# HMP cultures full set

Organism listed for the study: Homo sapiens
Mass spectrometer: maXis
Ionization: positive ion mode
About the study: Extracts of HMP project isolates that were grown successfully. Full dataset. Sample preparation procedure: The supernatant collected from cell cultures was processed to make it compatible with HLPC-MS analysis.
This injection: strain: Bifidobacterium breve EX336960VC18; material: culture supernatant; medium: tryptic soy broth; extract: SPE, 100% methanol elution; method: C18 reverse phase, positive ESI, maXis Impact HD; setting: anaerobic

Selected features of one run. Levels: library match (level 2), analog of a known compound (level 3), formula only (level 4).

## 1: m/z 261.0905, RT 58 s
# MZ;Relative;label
84.044;88;C4H6NO+
84.080;8;C5H10N+
86.097;25;C5H12N+
104.053;20;C4H10NS+
107.049;6;
120.081;7;C8H10N+
122.066;12;
129.103;8;C6H13N2O+
130.052;16;C8H6N2+•
132.099;20;
133.031;22;C5H9O2S+
136.074;12;
147.112;6;
150.058;100;C5H12NO2S+
167.081;64;C8H11N2O2+
171.112;10;
188.071;7;
213.088;49;C9H13N2O4+
214.095;6;
215.085;6;C9H15N2O2S+
243.081;11;C10H15N2O3S+
261.089;19;C10H17N2O4S+ precursor
Result: C10H16N2O4S, [M+H]+: PyroGlu-Met or an isomer (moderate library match). CSCCC(NC(=O)C1CCC(=O)N1)C(=O)O

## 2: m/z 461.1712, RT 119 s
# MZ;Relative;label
84.044;29;C4H6NO+
86.097;18;C5H12N+
90.056;25;C3H8NO2+
102.055;60;C4H8NO2+
104.052;9;C4H10NS+
130.049;8;C5H8NO3+
147.079;9;
155.085;8;C12H11+
167.082;100;C8H11N2O2+
189.089;7;
201.088;88;C8H13N2O4+
202.092;10;
215.087;38;
217.084;13;
219.100;20;C13H15O3+
243.081;45;
243.131;8;C6H19N4O6+
315.666;8;
316.172;6;
372.121;31;C15H22N3O6S+
419.722;9;
420.225;7;
Result: Likely formula C18H28N4O8S ([M+H]+, ion C18H29N4O8S+). Likely class: Polypeptides. Confidence 0.93.
Structure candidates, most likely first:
0.17 CSCCC(NC(=O)C1CCC(=O)N1)C(=O)NC(CCC(=O)O)C(=O)NC(C)C(=O)O as [M+H]+ (in silico)
0.03 CSCCC(NC(=O)C(N)CCC(=O)O)C(=O)NC(CCC(=O)O)C(=O)NC(C)C(=O)O as [M+H-H2O]+ (in silico)
0.80 none of these

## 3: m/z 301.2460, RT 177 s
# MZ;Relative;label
81.071;2;
84.080;47;C5H10N+
85.084;4;
85.101;3;C6H13+
86.098;1;
95.086;4;C7H11+
101.106;3;
112.074;1;
129.101;52;C6H13N2O+
130.085;22;C6H12NO2+
131.088;3;
142.030;1;
147.111;33;
148.114;3;
155.144;3;C10H19O+
156.146;2;
238.214;7;
239.213;1;
265.225;4;C16H29N2O+
283.237;6;C16H31N2O2+
284.219;4;
301.246;100;C16H33N2O3+ precursor
Result: Neutral formula C16H32N2O3 ([M+H]+); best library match C10:0 N-Acyl Lysine, SMILES CCCCCCCCCC(=O)NCCCCC(N)C(=O)O. Ambiguous: Lys-C10:0 (CCCCCCCCCC(=O)NC(CCCCN)C(=O)O) fits too.

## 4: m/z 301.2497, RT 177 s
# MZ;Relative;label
81.070;3;C6H9+
84.081;50;C5H10N+
85.083;2;
85.101;2;C6H13+
86.098;1;
95.087;2;
101.108;2;C5H13N2+
129.102;47;C6H13N2O+
130.087;22;C6H12NO2+
131.090;3;
142.034;1;
147.113;30;C6H15N2O2+
148.117;1;
155.143;4;C10H19O+
175.109;1;
238.215;5;C15H28NO+
254.134;2;
265.223;2;
283.245;5;
284.226;3;
285.224;2;
301.249;100;C16H33N2O3+ precursor
Result: Lys-C10:0, C16H32N2O3, [M+H]+, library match (level 2). SMILES C(C)CCCCCCCC(=O)NC(CCCCN)C(=O)O The spectrum does not separate it from C10:0 N-Acyl Lysine (CCCCCCCCCC(=O)NCCCCC(N)C(=O)O).

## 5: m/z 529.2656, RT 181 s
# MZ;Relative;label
86.096;2;
116.070;1;
120.081;1;
127.086;2;
130.065;37;C9H8N+
131.069;3;
147.077;1;
158.061;5;C10H8NO+
159.063;1;
209.110;2;
227.118;63;C14H15N2O+
228.121;11;
229.155;30;C11H21N2O3+
230.158;3;
255.113;100;C15H15N2O2+
256.116;16;
283.108;59;C16H15N2O3+
284.110;12;
299.100;1;
376.221;1;
380.162;13;
381.164;3;
Result: The ion is C27H37N4O7+. This ion alone may not settle the call. Confidence 0.92.
